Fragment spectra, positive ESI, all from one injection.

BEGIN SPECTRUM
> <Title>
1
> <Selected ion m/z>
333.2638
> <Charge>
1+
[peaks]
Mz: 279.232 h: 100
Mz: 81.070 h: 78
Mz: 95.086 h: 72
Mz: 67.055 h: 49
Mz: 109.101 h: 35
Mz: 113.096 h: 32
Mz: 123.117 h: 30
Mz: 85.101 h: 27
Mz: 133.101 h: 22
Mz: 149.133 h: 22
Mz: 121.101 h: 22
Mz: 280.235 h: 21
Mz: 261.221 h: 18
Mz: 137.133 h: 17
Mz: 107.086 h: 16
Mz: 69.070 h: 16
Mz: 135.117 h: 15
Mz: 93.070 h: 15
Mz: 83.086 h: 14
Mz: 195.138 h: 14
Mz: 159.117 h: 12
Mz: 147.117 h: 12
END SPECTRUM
Main product ions: 279.232 C18H31O2+, 81.070 C6H9+. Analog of FA 18:1;O2; mass difference +18.0106, +H2O. Ion formula C18H37O5+. Suggests water added: a hydrated form, or a less dehydrated ion of the same compound. The formula is firmer than the structure. Retention 4.0 min.

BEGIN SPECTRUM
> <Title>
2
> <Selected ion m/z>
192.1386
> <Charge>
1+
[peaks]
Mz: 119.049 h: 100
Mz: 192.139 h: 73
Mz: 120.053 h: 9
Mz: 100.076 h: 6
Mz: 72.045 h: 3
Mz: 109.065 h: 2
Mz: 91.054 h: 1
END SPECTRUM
Peaks explained: 119.049 C8H7O+, 109.065 C7H9O+, 100.076 C5H10NO+, 91.054 C7H7+, 72.045 C3H6NO+. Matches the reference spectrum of DEET. Formula C12H17NO, ion [M+H]+, structure CCN(CC)C(=O)c1cccc(C)c1. Class: Benzenoids / Benzene and substituted derivatives. Retention 4.0 min.

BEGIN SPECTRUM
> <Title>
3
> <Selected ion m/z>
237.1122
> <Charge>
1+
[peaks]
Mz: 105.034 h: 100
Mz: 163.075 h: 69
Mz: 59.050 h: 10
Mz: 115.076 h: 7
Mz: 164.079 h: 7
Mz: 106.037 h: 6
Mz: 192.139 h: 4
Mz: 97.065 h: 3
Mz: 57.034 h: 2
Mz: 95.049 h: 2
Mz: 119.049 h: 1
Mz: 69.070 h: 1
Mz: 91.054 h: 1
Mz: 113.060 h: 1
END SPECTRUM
Peaks explained: 163.075 C10H11O2+, 115.076 C6H11O2+, 105.034 C7H5O+, 59.050 C3H7O+. C13H17O4+; most likely C13H16O4 as [M+H]+. No structure assigned. Likely class: Benzene and substituted derivatives. (p = 0.97). Retention 4.0 min.

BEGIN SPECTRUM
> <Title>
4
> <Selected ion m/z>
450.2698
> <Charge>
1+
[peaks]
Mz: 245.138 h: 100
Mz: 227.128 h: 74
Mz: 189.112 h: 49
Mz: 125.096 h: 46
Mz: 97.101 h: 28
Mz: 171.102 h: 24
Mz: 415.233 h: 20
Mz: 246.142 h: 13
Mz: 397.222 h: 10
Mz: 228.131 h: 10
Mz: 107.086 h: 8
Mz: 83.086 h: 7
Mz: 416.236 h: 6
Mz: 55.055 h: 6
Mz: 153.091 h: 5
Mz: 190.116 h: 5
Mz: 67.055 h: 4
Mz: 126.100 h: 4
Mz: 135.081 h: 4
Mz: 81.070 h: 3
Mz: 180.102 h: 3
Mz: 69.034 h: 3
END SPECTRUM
Ion formula probably C21H40NO9+. Retention 4.0 min.

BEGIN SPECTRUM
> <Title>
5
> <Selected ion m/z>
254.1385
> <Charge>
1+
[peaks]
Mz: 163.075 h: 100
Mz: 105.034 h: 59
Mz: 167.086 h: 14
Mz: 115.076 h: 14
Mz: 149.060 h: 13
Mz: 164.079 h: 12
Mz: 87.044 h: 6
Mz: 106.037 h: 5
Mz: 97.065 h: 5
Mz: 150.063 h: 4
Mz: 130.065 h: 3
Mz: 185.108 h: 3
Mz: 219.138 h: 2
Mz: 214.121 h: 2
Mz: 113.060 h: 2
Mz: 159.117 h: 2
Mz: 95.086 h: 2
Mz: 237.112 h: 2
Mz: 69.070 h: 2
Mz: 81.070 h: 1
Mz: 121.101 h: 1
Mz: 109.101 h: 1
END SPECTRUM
C13H20NO4+; most likely C13H16O4 as [M+NH4]+. No structure assigned. Likely class: Benzene and substituted derivatives. (p = 0.95). Retention 4.0 min.

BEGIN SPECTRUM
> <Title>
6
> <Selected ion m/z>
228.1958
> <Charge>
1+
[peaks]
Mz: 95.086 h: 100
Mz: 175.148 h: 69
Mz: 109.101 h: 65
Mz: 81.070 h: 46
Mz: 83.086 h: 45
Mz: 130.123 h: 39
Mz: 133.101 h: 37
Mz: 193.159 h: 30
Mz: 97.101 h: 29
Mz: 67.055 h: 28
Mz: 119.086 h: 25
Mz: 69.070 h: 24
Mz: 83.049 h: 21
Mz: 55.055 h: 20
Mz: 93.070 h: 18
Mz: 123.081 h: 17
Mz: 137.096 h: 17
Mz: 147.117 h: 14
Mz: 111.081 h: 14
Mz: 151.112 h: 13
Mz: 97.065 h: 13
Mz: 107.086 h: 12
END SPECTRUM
Ion formula C13H26NO2+; adduct and structure open. Likely class: Fatty Acyls. (p = 1.00). Retention 4.0 min.

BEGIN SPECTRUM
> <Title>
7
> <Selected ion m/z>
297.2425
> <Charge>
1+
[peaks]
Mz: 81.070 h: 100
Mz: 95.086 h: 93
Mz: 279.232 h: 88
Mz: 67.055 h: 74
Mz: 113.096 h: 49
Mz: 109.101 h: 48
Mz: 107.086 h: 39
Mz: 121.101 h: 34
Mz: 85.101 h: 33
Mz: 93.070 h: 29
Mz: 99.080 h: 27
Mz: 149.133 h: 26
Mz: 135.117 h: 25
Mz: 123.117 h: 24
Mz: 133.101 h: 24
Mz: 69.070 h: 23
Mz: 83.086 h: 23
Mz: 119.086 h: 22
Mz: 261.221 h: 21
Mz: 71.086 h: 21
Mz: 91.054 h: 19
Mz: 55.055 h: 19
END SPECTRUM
Fragment formulas: 279.232 C18H31O2+, 113.096 C7H13O+, 109.101 C8H13+, 95.086 C7H11+, 81.070 C6H9+, 67.055 C5H7+. Ion formula C18H33O3+; adduct and structure open. (p = 1.00). Retention 4.0 min.

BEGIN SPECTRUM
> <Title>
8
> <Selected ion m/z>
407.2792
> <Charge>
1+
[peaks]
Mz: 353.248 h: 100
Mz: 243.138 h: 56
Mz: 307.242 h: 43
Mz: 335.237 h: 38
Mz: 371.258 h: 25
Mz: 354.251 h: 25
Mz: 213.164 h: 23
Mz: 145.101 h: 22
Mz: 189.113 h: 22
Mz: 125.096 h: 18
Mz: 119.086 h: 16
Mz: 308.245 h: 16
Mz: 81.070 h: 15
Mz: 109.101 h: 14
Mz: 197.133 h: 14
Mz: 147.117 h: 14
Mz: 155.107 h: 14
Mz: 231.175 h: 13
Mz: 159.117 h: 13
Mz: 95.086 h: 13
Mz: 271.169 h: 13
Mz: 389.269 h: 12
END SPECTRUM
Main product ions: 353.248 C24H33O2+, 307.242 C23H31+. C24H38O5, [M+H]+: 3-alpha-7-beta-12-keto or an isomer (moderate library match). CC(CCC(=O)O)C1CCC2C3C(O)CC4CC(O)CCC4(C)C3CC(=O)C12C. (Steroids and steroid derivatives). Retention 4.1 min.

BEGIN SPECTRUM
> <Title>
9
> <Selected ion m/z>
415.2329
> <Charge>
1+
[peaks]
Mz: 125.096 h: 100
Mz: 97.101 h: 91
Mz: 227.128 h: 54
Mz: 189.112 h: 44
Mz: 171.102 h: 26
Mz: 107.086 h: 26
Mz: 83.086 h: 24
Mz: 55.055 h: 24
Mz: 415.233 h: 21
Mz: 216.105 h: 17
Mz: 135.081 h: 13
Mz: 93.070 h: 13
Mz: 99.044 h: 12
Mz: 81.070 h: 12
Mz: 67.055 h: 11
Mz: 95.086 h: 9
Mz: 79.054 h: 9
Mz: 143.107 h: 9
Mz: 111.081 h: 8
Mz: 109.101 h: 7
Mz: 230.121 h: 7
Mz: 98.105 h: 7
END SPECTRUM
Ion formula C21H35O8+; adduct and structure open. (p = 0.94). Retention 4.1 min.

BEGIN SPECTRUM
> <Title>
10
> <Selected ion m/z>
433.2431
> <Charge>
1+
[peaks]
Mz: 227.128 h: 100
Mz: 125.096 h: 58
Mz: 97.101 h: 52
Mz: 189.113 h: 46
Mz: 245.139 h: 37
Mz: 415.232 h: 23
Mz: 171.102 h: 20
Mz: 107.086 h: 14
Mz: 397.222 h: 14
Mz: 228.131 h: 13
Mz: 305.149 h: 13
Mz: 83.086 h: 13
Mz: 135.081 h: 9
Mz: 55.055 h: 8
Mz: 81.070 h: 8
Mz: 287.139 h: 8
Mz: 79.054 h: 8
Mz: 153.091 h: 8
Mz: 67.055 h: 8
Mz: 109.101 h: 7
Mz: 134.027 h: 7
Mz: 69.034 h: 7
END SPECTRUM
Ion formula probably C21H37O9+. Retention 4.1 min.

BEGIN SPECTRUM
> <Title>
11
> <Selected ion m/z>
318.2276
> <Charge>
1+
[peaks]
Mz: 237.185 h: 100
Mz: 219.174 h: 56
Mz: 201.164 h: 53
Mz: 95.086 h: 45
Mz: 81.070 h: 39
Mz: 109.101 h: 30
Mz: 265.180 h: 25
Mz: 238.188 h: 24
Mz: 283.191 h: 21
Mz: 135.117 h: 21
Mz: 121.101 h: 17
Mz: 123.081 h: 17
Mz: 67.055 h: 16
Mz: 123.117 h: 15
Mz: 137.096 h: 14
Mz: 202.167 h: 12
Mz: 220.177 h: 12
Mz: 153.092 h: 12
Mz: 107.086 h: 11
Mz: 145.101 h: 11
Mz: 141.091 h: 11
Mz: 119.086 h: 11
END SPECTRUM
C16H32NO5+; most likely C16H28O5 as [M+NH4]+. No structure assigned. (p = 0.98). Retention 4.1 min.

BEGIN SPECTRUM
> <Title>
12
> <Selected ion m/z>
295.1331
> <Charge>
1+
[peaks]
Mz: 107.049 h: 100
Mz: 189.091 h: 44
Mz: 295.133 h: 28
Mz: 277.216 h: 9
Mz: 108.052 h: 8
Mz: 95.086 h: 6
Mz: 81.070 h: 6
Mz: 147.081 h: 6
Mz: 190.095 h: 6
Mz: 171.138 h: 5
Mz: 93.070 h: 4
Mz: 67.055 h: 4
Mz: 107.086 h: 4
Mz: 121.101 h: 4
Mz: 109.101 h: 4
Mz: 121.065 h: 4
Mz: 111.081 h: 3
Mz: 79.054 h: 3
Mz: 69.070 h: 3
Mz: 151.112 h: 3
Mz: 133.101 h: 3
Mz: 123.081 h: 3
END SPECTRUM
Assigned ions: 189.091 C12H13O2+, 107.049 C7H7O+, 95.086 C7H11+, 81.070 C6H9+. Ion formula C19H19O3+; adduct and structure open. (p = 0.94). Retention 4.1 min.

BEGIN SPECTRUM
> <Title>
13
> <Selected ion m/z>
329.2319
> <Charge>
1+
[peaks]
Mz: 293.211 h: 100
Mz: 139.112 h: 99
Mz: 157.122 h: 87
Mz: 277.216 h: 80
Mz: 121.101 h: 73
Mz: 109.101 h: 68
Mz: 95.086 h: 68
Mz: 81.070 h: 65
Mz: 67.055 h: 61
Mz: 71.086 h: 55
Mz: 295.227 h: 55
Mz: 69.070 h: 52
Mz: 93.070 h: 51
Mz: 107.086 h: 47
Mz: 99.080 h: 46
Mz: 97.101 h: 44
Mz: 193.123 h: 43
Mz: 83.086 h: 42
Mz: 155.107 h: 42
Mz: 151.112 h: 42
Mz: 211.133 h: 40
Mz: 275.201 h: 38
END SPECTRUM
Fragments: 157.122 C9H17O2+, 121.101 C9H13+, 109.101 C8H13+. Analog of FA 18:3;O; mass difference +34.0055, +H2O2. That gives C18H32O5 ([M+H]+). The link is tentative. Retention 4.1 min.

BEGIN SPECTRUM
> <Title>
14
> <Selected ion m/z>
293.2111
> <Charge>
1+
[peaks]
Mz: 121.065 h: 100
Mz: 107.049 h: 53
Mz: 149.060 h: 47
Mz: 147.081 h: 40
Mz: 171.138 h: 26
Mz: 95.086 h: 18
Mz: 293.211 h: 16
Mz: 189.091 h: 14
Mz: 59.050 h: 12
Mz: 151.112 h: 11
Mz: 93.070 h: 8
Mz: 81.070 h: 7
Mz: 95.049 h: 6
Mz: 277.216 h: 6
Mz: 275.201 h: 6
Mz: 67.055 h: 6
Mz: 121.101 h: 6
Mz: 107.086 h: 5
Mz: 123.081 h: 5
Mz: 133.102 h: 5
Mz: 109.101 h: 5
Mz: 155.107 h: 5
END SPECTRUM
Ion formula C18H29O3+; adduct and structure open. (p = 0.99). Retention 4.1 min.

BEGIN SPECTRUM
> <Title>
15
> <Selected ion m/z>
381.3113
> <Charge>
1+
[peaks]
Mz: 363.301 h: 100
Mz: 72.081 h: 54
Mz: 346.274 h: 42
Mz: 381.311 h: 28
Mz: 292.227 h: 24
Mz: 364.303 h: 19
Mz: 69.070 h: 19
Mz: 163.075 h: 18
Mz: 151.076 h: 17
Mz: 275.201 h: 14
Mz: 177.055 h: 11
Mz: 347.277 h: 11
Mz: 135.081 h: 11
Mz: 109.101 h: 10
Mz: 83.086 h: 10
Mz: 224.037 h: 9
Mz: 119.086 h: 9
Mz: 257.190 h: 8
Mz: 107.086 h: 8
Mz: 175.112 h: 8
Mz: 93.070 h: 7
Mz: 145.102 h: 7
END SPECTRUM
C22H41N2O3+; most likely C22H40N2O3 as [M+H]+. No structure assigned. (p = 0.92). Retention 4.1 min.

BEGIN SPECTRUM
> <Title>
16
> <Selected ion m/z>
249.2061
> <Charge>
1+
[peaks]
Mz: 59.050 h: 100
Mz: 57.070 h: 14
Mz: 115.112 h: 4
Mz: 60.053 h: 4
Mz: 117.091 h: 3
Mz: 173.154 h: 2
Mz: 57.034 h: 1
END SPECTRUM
Assigned ions: 59.050 C3H7O+, 57.070 C4H9+. C13H29O4+; most likely C13H28O4 as [M+H]+. No structure assigned. Likely class: Organooxygen compounds. (p = 0.99). Retention 4.1 min.
Possible structures for C13H28O4 [M+H]+ (probability): Tri(propylene glycol) butyl ether, CCCCOCC(C)OCC(C)OCC(C)O 0.11; 2-[2-(2-butoxypropoxy)propoxy]propan-1-ol, CCCCOC(C)COC(C)COC(C)CO 0.04; 3-[3-(3-butoxypropoxy)propoxy]propan-1-ol, CCCCOCCCOCCCOCCCO 0.03; not listed 0.82

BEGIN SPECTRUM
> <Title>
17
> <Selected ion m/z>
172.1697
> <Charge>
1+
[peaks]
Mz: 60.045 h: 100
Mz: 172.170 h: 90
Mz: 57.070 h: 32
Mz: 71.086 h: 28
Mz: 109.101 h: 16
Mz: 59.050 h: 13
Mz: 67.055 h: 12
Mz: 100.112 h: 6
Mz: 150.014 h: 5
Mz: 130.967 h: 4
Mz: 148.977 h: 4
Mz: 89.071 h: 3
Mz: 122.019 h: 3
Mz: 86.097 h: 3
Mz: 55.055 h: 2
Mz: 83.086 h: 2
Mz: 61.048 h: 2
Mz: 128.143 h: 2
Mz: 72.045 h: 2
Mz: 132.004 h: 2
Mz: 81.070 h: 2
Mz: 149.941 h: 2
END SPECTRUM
C10H22NO+; most likely C10H21NO as [M+H]+. No structure assigned. (p = 0.97). Retention 4.1 min.

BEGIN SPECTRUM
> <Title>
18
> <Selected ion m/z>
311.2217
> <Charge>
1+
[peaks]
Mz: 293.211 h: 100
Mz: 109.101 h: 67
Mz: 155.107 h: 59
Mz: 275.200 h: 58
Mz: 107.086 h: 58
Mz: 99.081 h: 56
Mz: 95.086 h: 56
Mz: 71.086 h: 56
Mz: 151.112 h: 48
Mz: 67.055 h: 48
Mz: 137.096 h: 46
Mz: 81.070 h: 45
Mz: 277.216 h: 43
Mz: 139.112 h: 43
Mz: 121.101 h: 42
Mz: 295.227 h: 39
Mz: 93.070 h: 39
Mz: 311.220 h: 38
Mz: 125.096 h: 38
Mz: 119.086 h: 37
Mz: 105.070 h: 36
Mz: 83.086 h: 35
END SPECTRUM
Level 3: related to the [M+H-H2O]+ ion of 8-hydroxy-8-(3-octyloxiran-2-yl)octanoic acid, CCCCCCCCC1OC1C(O)CCCCCCC(=O)O, with +O -H2 (+13.9793 Da). Ion formula C18H31O4+. The link is tentative. Retention 4.2 min.

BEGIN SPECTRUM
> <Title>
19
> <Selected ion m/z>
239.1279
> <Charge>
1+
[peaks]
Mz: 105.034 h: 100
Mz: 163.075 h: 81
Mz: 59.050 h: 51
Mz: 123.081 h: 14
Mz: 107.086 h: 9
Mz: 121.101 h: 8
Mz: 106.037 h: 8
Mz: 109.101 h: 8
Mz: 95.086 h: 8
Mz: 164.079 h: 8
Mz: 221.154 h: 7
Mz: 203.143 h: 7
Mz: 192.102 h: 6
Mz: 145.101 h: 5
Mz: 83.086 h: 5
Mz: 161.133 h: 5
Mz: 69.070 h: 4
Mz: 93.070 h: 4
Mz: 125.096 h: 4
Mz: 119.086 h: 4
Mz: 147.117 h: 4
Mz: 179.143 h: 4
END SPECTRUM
Main product ions: 163.075 C10H11O2+, 123.081 C8H11O+, 121.101 C9H13+, 107.086 C8H11+, 105.034 C7H5O+, 59.050 C3H7O+. C13H19O4+; most likely C13H18O4 as [M+H]+. No structure assigned. Likely class: Benzene and substituted derivatives. (p = 0.96). Retention 4.2 min.
Possible structures for C13H18O4 [M+H]+ (probability): 1-(2-hydroxypropoxy)propan-2-yl benzoate, CC(O)COCC(C)OC(=O)c1ccccc1 0.10; not listed 0.90

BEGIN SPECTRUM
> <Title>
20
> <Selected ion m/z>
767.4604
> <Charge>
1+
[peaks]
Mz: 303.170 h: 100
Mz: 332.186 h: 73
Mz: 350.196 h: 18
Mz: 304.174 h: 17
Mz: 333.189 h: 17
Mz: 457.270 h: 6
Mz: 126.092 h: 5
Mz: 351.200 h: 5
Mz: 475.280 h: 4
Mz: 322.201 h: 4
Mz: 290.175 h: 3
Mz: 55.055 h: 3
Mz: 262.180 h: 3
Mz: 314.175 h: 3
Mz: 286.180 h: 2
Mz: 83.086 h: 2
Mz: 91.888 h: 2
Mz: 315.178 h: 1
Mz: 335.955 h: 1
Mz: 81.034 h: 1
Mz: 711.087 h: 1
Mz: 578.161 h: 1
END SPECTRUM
No annotation. Retention 4.2 min.

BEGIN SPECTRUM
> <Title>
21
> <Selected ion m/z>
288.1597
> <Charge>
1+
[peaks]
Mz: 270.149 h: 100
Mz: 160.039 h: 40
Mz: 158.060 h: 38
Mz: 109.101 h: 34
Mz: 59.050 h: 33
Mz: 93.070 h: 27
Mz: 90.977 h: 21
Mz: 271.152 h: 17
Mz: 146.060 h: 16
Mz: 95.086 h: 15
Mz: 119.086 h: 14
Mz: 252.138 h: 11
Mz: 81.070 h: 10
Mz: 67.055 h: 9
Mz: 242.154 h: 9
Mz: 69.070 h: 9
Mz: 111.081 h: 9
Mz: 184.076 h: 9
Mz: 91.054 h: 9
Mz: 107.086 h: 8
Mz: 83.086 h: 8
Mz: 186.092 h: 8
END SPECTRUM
C17H22NO3+; most likely C17H21NO3 as [M+H]+. No structure assigned. (p = 0.85). Retention 4.2 min.

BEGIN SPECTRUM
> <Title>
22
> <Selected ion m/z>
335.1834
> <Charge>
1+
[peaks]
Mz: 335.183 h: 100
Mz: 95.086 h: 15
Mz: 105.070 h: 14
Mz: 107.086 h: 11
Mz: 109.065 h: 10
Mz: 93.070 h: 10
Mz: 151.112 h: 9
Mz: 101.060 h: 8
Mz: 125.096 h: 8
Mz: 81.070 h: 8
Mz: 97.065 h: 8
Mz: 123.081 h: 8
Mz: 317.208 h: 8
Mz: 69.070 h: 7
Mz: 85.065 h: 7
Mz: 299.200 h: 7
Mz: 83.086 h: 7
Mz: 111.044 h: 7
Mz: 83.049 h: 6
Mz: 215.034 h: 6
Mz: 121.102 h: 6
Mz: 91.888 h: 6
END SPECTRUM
Ion formula C17H28NaO5+; adduct and structure open. Another ion of the same compound would help confirm this. (p = 0.93). Retention 4.2 min.

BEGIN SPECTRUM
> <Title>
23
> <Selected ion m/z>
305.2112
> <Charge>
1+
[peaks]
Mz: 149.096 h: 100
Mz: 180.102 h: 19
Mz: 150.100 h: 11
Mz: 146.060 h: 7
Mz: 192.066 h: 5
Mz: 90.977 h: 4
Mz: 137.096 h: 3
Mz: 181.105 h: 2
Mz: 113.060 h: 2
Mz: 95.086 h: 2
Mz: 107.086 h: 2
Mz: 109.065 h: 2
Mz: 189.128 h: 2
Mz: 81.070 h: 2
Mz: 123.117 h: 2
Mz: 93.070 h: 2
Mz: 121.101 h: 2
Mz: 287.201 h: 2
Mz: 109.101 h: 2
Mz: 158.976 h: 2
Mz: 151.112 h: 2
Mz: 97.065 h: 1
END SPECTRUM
C19H29O3+; most likely C19H28O3 as [M+H]+. No structure assigned. (p = 0.95). Retention 4.2 min.
Possible structures for C19H28O3 [M+H]+ (probability): Cc1cc(C)c2c(c1C)OC(C)(CCCC(C)C(=O)O)CC2 (in silico) 0.15; not listed 0.85

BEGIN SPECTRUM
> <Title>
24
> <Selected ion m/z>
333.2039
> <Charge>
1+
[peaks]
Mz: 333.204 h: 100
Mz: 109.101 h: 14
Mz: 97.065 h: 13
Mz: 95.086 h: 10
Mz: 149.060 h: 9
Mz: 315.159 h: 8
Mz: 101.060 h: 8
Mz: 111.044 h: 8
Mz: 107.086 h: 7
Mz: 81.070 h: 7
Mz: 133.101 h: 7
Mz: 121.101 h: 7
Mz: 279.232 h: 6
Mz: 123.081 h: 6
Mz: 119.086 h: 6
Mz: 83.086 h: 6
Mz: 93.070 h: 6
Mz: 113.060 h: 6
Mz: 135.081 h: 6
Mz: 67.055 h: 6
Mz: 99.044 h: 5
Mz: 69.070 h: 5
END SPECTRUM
Ion formula C18H30NaO4+; adduct and structure open. Another ion of the same compound would help confirm this. (p = 0.91). Retention 4.2 min.

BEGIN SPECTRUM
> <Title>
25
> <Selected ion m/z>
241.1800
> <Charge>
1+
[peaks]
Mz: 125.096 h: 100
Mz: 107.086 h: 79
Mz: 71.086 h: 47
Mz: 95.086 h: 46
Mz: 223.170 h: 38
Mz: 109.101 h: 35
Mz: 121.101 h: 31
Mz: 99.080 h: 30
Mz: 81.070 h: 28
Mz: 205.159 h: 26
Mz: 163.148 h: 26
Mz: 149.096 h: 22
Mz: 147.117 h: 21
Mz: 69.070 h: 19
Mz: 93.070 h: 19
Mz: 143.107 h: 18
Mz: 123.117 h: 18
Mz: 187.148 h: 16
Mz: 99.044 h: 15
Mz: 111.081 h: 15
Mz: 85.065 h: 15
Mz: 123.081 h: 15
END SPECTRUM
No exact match. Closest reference: 8-hydroxy-8-(3-octyloxiran-2-yl)octanoic acid, CCCCCCCCC1OC1C(O)CCCCCCC(=O)O ([M+H-H2O]+ 297.2424), shifted by -56.0626 (-C4H8). Ion formula C14H25O3+. The formula is firmer than the structure. Retention 4.2 min.

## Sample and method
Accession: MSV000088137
